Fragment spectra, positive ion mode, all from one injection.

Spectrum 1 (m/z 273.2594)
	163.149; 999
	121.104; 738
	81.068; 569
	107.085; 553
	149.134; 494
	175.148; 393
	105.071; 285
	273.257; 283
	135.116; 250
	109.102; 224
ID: Ion formula C20H33+; adduct and structure open. It comes off at 4.5 min.

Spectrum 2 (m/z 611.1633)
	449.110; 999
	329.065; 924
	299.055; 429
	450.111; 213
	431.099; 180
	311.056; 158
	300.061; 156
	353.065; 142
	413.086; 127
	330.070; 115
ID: Ion formula C27H31O16+; adduct and structure open. It comes off at 1.9 min.

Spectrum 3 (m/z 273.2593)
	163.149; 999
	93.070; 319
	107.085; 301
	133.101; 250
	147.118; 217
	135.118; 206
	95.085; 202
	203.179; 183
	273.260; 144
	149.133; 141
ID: Ion formula C20H33+; adduct and structure open. It comes off at 4.3 min.
Structure candidates, most likely first: Sandaracopimaradiene, C=CC1(C)C=C2CCC3C(C)(C)CCCC3(C)C2CC1 as [M+H]+ (0.14); edaxadiene, C=CC(C)(O)CCC1(C)C(C)CC=C2C1CCCC2(C)C as [M+H-H2O]+ (0.04); other (0.82)

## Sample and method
Mass spectrometer: Maxis II HD Bruker q-TOF
Study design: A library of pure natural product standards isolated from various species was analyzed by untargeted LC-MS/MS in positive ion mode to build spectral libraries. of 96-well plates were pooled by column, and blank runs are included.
Sample metadata: run type: standard
Project: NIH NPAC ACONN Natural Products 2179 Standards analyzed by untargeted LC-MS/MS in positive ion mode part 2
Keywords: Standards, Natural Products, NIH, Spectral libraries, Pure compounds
